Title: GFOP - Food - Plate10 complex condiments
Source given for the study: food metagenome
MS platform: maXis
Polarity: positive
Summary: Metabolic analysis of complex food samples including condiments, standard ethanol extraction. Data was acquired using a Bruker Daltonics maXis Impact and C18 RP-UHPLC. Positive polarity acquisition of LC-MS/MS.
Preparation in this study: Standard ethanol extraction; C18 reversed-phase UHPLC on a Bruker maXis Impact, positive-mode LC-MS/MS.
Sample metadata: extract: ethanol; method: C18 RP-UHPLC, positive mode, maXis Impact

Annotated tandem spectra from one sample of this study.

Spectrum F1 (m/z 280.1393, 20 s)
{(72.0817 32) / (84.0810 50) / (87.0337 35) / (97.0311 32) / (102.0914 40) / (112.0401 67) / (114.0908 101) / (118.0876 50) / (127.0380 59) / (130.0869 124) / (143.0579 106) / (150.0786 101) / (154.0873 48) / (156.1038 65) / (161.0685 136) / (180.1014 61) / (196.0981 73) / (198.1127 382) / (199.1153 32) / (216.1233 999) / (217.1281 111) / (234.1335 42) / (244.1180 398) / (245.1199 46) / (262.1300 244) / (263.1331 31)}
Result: Likely formula C11H21NO7 ([M+H]+, ion C11H22NO7+).
Chance of each structure for C11H21NO7 [M+H]+: CC(C)C(NCC(=O)C(O)C(O)C(O)CO)C(=O)O, p=0.22; N-(1-Deoxy-1-fructosyl)valine, CC(C)C(NCC1(O)OC(CO)C(O)C1O)C(=O)O, p=0.20; N-(1-deoxy-fructopyranos-1-yl)-valine betaine, CC(C)C(NCC1(O)OCC(O)C(O)C1O)C(=O)O, p=0.19; CC(C)C(NC(C=O)C(O)C(O)C(O)CO)C(=O)O, p=0.08; something else, p=0.31
Assigned peaks: m/z 84.0810 C5H10N+ (C6H12O7 lost); m/z 102.0914 C5H12NO+ (C6H10O6 lost); m/z 112.0401 C5H6NO2+ (C6H16O5 lost); m/z 114.0908 C6H12NO+ (C5H10O6 lost); m/z 130.0869 C6H12NO2+ (C5H10O5 lost); m/z 154.0873 C8H12NO2+ (C3H10O5 lost); m/z 180.1014 C10H14NO2+ (CH8O5 lost); m/z 198.1127 C10H16NO3+ (CH6O4 lost); m/z 216.1233 C10H18NO4+ (CH2O2 + H2O lost); m/z 234.1335 C10H20NO5+ (CH2O2 lost); m/z 244.1180 C11H18NO5+ (2 H2O lost)

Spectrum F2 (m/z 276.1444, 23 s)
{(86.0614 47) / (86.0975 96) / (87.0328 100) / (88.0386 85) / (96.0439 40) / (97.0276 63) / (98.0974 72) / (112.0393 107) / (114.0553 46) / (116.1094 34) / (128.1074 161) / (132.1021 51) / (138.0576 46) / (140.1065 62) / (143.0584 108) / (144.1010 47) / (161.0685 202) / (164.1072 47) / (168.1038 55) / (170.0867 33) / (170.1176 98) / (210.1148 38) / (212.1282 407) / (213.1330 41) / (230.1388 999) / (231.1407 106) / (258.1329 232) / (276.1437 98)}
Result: The ion is C12H22NO6+.
Assigned peaks: m/z 86.0975 C5H12N+ (C7H10O6 lost); m/z 88.0386 C3H6NO2+ (C9H16O4 lost); m/z 97.0276 C5H5O2+ (C7H17NO4 lost); m/z 98.0974 C6H12N+ (C6H10O6 lost); m/z 112.0393 C5H6NO2+ (C7H16O4 lost); m/z 114.0553 C5H8NO2+ (C7H14O4 lost); m/z 128.1074 C7H14NO+ (C5H8O5 lost); m/z 132.1021 C6H14NO2+ (C6H8O4 lost); m/z 140.1065 C8H14NO+ (C4H8O5 lost); m/z 164.1072 C10H14NO+ (C2H8O5 lost); m/z 170.1176 C9H16NO2+ (C3H6O4 lost); m/z 212.1282 C11H18NO3+ (CH2O2 + H2O lost); m/z 230.1388 C11H20NO4+ (CH2O2 lost); m/z 258.1329 C12H20NO5+ (H2O lost); m/z 276.1437 C12H22NO6+ precursor

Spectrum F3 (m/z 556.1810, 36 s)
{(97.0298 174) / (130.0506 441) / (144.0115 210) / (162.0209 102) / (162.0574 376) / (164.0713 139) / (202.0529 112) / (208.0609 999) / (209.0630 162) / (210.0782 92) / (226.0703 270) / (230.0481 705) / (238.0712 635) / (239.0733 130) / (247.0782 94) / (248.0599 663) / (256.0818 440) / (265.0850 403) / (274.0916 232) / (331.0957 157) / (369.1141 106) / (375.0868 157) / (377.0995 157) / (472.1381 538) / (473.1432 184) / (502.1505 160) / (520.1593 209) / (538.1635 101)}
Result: Likely formula C20H33N3O13S ([M+H]+, ion C20H34N3O13S+).
Assigned peaks: m/z 130.0506 C5H8NO3+; m/z 144.0115 C5H6NO2S+; m/z 164.0713 C9H10NO2+; m/z 202.0529 C8H12NO3S+; m/z 208.0609 C10H10NO4+; m/z 226.0703 C10H12NO5+; m/z 230.0481 C9H12NO4S+; m/z 238.0712 C11H12NO5+; m/z 248.0599 C9H14NO5S+; m/z 256.0818 C11H14NO6+; m/z 265.0850 C9H17N2O5S+; m/z 274.0916 C11H16NO7+; m/z 331.0957 C13H19N2O6S+; m/z 369.1141 C12H21N2O11+ (C8H13NO2S lost); m/z 375.0868 C14H19N2O8S+ (C6H15NO5 lost); m/z 377.0995 C17H17N2O8+ (C3H17NO5S lost); m/z 472.1381 C19H26N3O9S+ (CH8O4 lost); m/z 502.1505 C20H28N3O10S+ (3 H2O lost); m/z 520.1593 C20H30N3O11S+ (2 H2O lost)

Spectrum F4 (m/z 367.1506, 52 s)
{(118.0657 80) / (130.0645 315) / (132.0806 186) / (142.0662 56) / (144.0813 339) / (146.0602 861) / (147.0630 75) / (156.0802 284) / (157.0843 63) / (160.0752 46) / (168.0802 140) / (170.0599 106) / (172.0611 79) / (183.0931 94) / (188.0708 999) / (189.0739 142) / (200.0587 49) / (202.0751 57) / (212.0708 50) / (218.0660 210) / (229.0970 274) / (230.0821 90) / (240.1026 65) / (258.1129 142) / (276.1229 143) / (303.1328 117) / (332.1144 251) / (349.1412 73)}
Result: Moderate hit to 1-beta-D-Glucopyranosyl-L-tryptophan, NC(Cc1cn(C2OC(CO)C(O)C(O)C2O)c2ccccc12)C(=O)O; C17H22N2O7 as [M+H]+. The formula is firmer than the structure.
Assigned peaks: m/z 118.0657 C8H8N+; m/z 130.0645 C9H8N+; m/z 132.0806 C9H10N+; m/z 144.0813 C10H10N+; m/z 146.0602 C9H8NO+; m/z 156.0802 C11H10N+; m/z 160.0752 C10H10NO+; m/z 168.0802 C12H10N+ (C5H13NO7 lost); m/z 170.0599 C11H8NO+ (C6H15NO6 lost); m/z 172.0611 C7H10NO4+ (C10H13NO3 lost); m/z 188.0708 C11H10NO2+ (C6H13NO5 lost); m/z 218.0660 C8H12NO6+ (C9H11NO lost); m/z 229.0970 C13H13N2O2+ (C4H10O5 lost); m/z 230.0821 C13H12NO3+ (C4H11NO4 lost); m/z 240.1026 C15H14NO2+ (C2H9NO5 lost); m/z 258.1129 C15H16NO3+ (C2H7NO4 lost); m/z 276.1229 C15H18NO4+ (C2H5NO3 lost); m/z 332.1144 C17H18NO6+ (H2O + NH3 lost)

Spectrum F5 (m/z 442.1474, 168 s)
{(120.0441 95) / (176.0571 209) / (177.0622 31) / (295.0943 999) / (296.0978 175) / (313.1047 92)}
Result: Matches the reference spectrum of folic acid. Formula C19H19N7O6, ion [M+H]+, structure Nc1nc(=O)c2nc(CNc3ccc(C(=O)NC(CCC(=O)O)C(=O)O)cc3)cnc2[nH]1.
Assigned peaks: m/z 120.0441 C7H6NO+; m/z 176.0571 C7H6N5O+ (piece *Cc1cnc2[nH]c(N)nc(=O)c2n1); m/z 295.0943 C14H11N6O2+ (piece *C(=O)c1ccc(NCc2cnc3[nH]c(N)nc(=O)c3n2)cc1); m/z 313.1047 C14H13N6O3+ (C5H7NO3 lost)

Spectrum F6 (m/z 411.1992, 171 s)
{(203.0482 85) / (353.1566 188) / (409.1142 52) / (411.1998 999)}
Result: Likely formula C19H32O8 ([M+Na]+, ion C19H32NaO8+).
Chance of each structure for C19H32O8 [M+Na]+: CC(=O)CC(O)C1=C(C)CC(OC2OC(CO)C(O)C(O)C2O)CC1(C)C (in silico), p=0.09; Dihydroroseoside, CC(C=CC1(O)C(C)CC(=O)CC1(C)C)OC1OC(CO)C(O)C(O)C1O, p=0.04; something else, p=0.87
Assigned peaks: m/z 353.1566 C16H26NaO7+ (C3H6O lost); m/z 411.1998 C19H32NaO8+ precursor

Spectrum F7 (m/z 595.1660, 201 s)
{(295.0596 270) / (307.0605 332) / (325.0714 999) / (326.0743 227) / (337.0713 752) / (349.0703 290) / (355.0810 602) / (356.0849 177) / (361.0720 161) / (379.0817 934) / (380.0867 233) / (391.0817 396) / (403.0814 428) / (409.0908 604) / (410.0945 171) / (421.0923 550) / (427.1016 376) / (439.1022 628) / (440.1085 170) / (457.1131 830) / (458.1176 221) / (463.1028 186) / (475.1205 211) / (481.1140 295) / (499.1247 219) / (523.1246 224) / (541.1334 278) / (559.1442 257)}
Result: C27H30O15, seen as [M+H]+. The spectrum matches Vicenin 2, O=c1cc(-c2ccc(O)cc2)oc2c(C3OC(CO)C(O)C(O)C3O)c(O)c(C3OC(CO)C(O)C(O)C3O)c(O)c12 (MSI level 2). The spectrum does not separate it from 5,7-dihydroxy-3-(4-hydroxyphenyl)-6,8-bis[3,4,5-trihydroxy-6-(hydroxymethyl)oxan-2-yl]chromen-4-one (O=c1c(-c2ccc(O)cc2)coc2c(C3OC(CO)C(O)C(O)C3O)c(O)c(C3OC(CO)C(O)C(O)C3O)c(O)c12).
Assigned peaks: m/z 295.0596 C17H11O5+; m/z 307.0605 C18H11O5+; m/z 325.0714 C18H13O6+; m/z 337.0713 C19H13O6+; m/z 355.0810 C19H15O7+; m/z 427.1016 C22H19O9+ (C5H12O6 lost); m/z 457.1131 C23H21O10+ (C4H10O5 lost); m/z 463.1028 C25H19O9+ (C2H12O6 lost); m/z 481.1140 C25H21O10+ (C2H10O5 lost); m/z 499.1247 C25H23O11+ (C2H8O4 lost); m/z 523.1246 C27H23O11+ (H8O4 lost); m/z 541.1334 C27H25O12+ (3 H2O lost); m/z 559.1442 C27H27O13+ (2 H2O lost)

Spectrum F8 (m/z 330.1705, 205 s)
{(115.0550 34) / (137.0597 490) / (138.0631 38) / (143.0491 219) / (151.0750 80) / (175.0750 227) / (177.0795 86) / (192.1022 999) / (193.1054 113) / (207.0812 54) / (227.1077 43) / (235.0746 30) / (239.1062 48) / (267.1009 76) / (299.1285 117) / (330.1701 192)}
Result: Putatively Reticuline (C19H23NO4, [M+H]+): COc1ccc(CC2c3cc(O)c(OC)cc3CCN2C)cc1O Stereochemistry is not determined.
Assigned peaks: m/z 115.0550 C9H7+; m/z 137.0597 C8H9O2+ (piece *Cc1ccc(OC)c(O)c1); m/z 143.0491 C10H7O+ (C9H17NO3 lost); m/z 151.0750 C9H11O2+ (C10H13NO2 lost); m/z 175.0750 C11H11O2+ (C8H13NO2 lost); m/z 192.1022 C11H14NO2+ (piece *C1c2cc(O)c(OC)cc2CCN1C); m/z 227.1077 C15H15O2+ (C4H9NO2 lost); m/z 235.0746 C16H11O2+ (C3H13NO2 lost); m/z 239.1062 C16H15O2+ (C3H9NO2 lost); m/z 267.1009 C17H15O3+ (C2H9NO lost); m/z 299.1285 C18H19O4+ (CH5N lost); m/z 330.1701 C19H24NO4+ precursor

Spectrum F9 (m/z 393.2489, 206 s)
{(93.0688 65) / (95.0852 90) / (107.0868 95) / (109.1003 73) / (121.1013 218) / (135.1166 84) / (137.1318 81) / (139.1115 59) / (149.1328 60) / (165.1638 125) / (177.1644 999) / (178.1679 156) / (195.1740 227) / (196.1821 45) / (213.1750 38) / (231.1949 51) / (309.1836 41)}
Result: Likely formula C19H36O8 ([M+H]+, ion C19H37O8+). Likely class: Prenol lipids.
Assigned peaks: m/z 95.0852 C7H11+; m/z 109.1003 C8H13+; m/z 121.1013 C9H13+; m/z 135.1166 C10H15+; m/z 137.1318 C10H17+; m/z 139.1115 C9H15O+; m/z 149.1328 C11H17+; m/z 165.1638 C12H21+; m/z 177.1644 C13H21+; m/z 195.1740 C13H23O+ (C6H14O7 lost); m/z 231.1949 C13H27O3+ (C6H10O5 lost)

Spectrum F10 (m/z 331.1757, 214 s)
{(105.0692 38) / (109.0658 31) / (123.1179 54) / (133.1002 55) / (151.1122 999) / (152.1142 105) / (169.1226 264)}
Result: Likely formula C16H26O7 ([M+H]+, ion C16H27O7+).
Chance of each structure for C16H26O7 [M+H]+: Schizonepetoside D, C=C(COC1OC(CO)C(O)C(O)C1O)C1CCC(C)CC1=O, p=0.10; Picrocrocin, CC1=C(C=O)C(C)(C)CC(OC2OC(CO)C(O)C(O)C2O)C1, p=0.05; something else, p=0.85
Assigned peaks: m/z 123.1179 C9H15+; m/z 151.1122 C10H15O+ (C6H12O6 lost); m/z 169.1226 C10H17O2+ (C6H10O5 lost)

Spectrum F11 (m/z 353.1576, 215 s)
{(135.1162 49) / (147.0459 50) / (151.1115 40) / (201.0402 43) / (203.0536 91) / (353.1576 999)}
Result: Likely formula C16H26O7 ([M+Na]+, ion C16H26NaO7+).
Chance of each structure for C16H26O7 [M+Na]+: Picrocrocin, CC1=C(C=O)C(C)(C)CC(OC2OC(CO)C(O)C(O)C2O)C1, p=0.07; Iridodial glucoside, CC1=COC(OC2OC(CO)C(O)C(O)C2O)C2C(C)CCC12, p=0.06; CC1(C)C2CC1C(OC1OC(CO)C(O)C(O)C1O)C=C2CO, p=0.04; something else, p=0.83
Assigned peaks: m/z 135.1162 C10H15+; m/z 151.1115 C10H15O+; m/z 201.0402 C8H9O6+ (C8H17NaO lost); m/z 203.0536 C6H12NaO6+ (C10H14O lost); m/z 353.1576 C16H26NaO7+ precursor

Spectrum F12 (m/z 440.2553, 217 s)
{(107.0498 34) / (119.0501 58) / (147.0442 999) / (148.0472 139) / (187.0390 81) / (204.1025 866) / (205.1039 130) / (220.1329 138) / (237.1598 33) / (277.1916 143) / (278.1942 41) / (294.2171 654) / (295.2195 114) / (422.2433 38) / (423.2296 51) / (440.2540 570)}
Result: Level 3: related to the [M+H]+ ion of Dicoumaroyl Spermidine, O=C(C=Cc1ccc(O)cc1)NCCCCNCCCNC(=O)C=Cc1ccc(O)cc1, with +H2 (+2.0157 Da). Formula C25H33N3O4, [M+H]+. Suggests two more hydrogens (a reduced form). The link is tentative.
Assigned peaks: m/z 119.0501 C8H7O+; m/z 147.0442 C9H7O2+; m/z 204.1025 C12H14NO2+; m/z 277.1916 C16H25N2O2+ (C9H9NO2 lost); m/z 294.2171 C16H28N3O2+ (C9H6O2 lost); m/z 422.2433 C25H32N3O3+ (H2O lost); m/z 423.2296 C25H31N2O4+ (NH3 lost); m/z 440.2540 C25H34N3O4+ precursor

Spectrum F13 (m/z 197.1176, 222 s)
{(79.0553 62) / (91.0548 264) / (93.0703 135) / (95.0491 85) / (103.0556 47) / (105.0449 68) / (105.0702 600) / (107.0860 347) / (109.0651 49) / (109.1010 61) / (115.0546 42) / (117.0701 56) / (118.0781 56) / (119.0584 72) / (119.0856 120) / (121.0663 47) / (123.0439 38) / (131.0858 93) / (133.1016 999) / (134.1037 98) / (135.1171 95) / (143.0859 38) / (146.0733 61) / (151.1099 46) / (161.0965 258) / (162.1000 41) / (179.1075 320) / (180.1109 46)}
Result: Neutral formula C11H16O3 ([M+H]+); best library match Loliolide, SMILES CC1(C)CC(O)CC2(C)OC(=O)C=C12.
Assigned peaks: m/z 79.0553 C6H7+ (C5H10O3 lost); m/z 91.0548 C7H7+ (C4H10O3 lost); m/z 93.0703 C7H9+ (C4H8O3 lost); m/z 95.0491 C6H7O+ (C5H10O2 lost); m/z 105.0702 C8H9+ (C3H8O3 lost); m/z 107.0860 C8H11+ (C3H6O3 lost); m/z 109.0651 C7H9O+ (C4H8O2 lost); m/z 109.1010 C8H13+ (C3H4O3 lost); m/z 115.0546 C9H7+ (C2H10O3 lost); m/z 117.0701 C9H9+ (C2H8O3 lost); m/z 119.0856 C9H11+ (C2H6O3 lost); m/z 123.0439 C7H7O2+ (C4H10O lost); m/z 131.0858 C10H11+ (CH6O3 lost); m/z 133.1016 C10H13+ (CH2O2 + H2O lost); m/z 135.1171 C10H15+ (CH2O3 lost); m/z 143.0859 C11H11+ (3 H2O lost); m/z 161.0965 C11H13O+ (2 H2O lost); m/z 179.1075 C11H15O2+ (H2O lost)

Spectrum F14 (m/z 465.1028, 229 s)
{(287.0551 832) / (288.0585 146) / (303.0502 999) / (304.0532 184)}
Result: The ion is C21H21O12+.
Assigned peaks: m/z 287.0551 C15H11O6+ (C6H10O6 lost); m/z 303.0502 C15H11O7+ (C6H10O5 lost)

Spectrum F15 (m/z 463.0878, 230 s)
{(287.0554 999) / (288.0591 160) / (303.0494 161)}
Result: The ion is C21H19O12+.
Chance of each structure: O=C(O)C1OC(Oc2cc3c(O)cc(O)cc3[o+]c2-c2ccc(O)c(O)c2)C(O)C(O)C1O as [M]+, p=0.10; O=C(O)C1OC(Oc2cc(O)c3cc(O)c(-c4ccc(O)c(O)c4)[o+]c3c2)C(O)C(O)C1O as [M]+, p=0.05; Luteolin 7-glucuronide, O=C(O)C1OC(Oc2cc(O)c3c(=O)cc(-c4ccc(O)c(O)c4)oc3c2)C(O)C(O)C1O as [M+H]+, p=0.04; something else, p=0.81
Assigned peaks: m/z 287.0554 C15H11O6+ (C6H8O6 lost); m/z 303.0494 C15H11O7+ (C6H8O5 lost)

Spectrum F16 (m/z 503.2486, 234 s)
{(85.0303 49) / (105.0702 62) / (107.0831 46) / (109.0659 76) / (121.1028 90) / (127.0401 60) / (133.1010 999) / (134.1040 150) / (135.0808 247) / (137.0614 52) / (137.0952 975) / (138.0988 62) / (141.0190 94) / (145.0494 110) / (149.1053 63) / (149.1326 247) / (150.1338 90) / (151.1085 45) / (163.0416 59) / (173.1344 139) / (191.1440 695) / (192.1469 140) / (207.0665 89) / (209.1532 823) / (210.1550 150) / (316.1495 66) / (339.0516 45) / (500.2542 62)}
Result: Likely formula C24H38O11 ([M+H]+, ion C24H39O11+). Likely class: Fatty Acyls.
Chance of each structure for C24H38O11 [M+H]+: Eriojaposide A, CC1=CC(=O)CC(C)(C)C1C=CC(C)OC1OC(COC2OCC(O)C(O)C2O)C(O)C(O)C1O, p=0.27; CC1=CC(=O)CC(C)(C)C1C=CC(C)OC1OC(COC2OC(CO)C(O)C2O)C(O)C(O)C1O, p=0.10; 3-Oxo-alpha-ionol 9-[apiosyl-(1->6)-glucoside], CC1=CC(=O)CC(C)(C)C1C=CC(C)OC1OC(COC2OCC(O)(CO)C2O)C(O)C(O)C1O, p=0.08; something else, p=0.55
Assigned peaks: m/z 105.0702 C8H9+; m/z 109.0659 C7H9O+; m/z 127.0401 C6H7O3+; m/z 133.1010 C10H13+; m/z 135.0808 C9H11O+; m/z 141.0190 C6H5O4+; m/z 145.0494 C6H9O4+; m/z 149.1326 C11H17+; m/z 191.1440 C13H19O+; m/z 209.1532 C13H21O2+

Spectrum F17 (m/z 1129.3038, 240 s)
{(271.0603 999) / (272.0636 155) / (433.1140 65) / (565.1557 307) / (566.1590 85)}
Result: The ion is C52H57O28+.
Chance of each structure for C26H28O14 [2M+H]+: Apiin, O=c1cc(-c2ccc(O)cc2)oc2cc(OC3OC(CO)C(O)C(O)C3OC3OCC(O)(CO)C3O)cc(O)c12, p=0.17; something else, p=0.83
Assigned peaks: m/z 271.0603 C15H11O5+; m/z 433.1140 C21H21O10+

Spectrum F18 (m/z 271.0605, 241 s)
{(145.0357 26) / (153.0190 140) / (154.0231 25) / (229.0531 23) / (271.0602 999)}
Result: The ion is C15H11O5+.
Assigned peaks: m/z 153.0190 C7H5O4+ (C8H6O lost); m/z 271.0602 C15H11O5+ precursor

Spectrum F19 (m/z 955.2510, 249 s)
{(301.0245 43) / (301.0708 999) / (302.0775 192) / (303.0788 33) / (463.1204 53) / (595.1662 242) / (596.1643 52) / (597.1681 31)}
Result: Unassigned.

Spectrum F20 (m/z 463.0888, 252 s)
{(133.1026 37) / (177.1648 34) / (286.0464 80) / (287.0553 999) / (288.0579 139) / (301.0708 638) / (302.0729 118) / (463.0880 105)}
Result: The ion is C21H19O12+.
Chance of each structure: O=C(O)C1OC(Oc2cc3c(O)cc(O)cc3[o+]c2-c2ccc(O)c(O)c2)C(O)C(O)C1O as [M]+, p=0.10; O=C(O)C1OC(Oc2cc(O)c3cc(O)c(-c4ccc(O)c(O)c4)[o+]c3c2)C(O)C(O)C1O as [M]+, p=0.05; Luteolin 7-glucuronide, O=C(O)C1OC(Oc2cc(O)c3c(=O)cc(-c4ccc(O)c(O)c4)oc3c2)C(O)C(O)C1O as [M+H]+, p=0.04; something else, p=0.81
Assigned peaks: m/z 287.0553 C15H11O6+ (C6H8O6 lost); m/z 301.0708 C16H13O6+ (C5H6O6 lost); m/z 463.0880 C21H19O12+ precursor

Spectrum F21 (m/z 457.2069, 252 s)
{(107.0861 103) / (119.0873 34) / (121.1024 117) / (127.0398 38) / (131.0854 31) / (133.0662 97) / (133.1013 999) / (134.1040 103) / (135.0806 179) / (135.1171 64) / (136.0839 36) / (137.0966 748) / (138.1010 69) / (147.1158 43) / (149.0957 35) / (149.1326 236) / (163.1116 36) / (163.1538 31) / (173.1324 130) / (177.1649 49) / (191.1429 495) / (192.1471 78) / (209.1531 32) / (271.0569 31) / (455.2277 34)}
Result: Likely formula C22H32O10 ([M+H]+, ion C22H33O10+).
Chance of each structure for C22H32O10 [M+H]+: CC1=CC(=O)CC(C)(C)C1C=CC(C)OC1OC(COC(=O)CC(=O)O)C(O)C(O)C1O (in silico), p=0.21; something else, p=0.79
Assigned peaks: m/z 107.0861 C8H11+; m/z 133.1013 C10H13+; m/z 135.0806 C9H11O+; m/z 135.1171 C10H15+; m/z 137.0966 C9H13O+; m/z 149.1326 C11H17+; m/z 173.1324 C13H17+; m/z 177.1649 C13H21+; m/z 191.1429 C13H19O+

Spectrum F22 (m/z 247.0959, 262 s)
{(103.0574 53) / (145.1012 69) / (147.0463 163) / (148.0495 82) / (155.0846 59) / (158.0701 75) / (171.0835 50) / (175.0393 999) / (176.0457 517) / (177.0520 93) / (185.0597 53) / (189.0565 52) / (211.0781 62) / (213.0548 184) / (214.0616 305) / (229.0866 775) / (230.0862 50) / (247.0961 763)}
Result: C14H14O4, seen as [M+H]+. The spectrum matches Marmesin, CC(C)(O)C1Cc2cc3ccc(=O)oc3cc2O1 (MSI level 2).
Assigned peaks: m/z 145.1012 C11H13+ (C3H2O4 lost); m/z 175.0393 C10H7O3+ (C4H8O lost); m/z 185.0597 C12H9O2+ (C2H6O2 lost); m/z 213.0548 C13H9O3+ (CH6O lost); m/z 229.0866 C14H13O3+ (H2O lost); m/z 247.0961 C14H15O4+ precursor
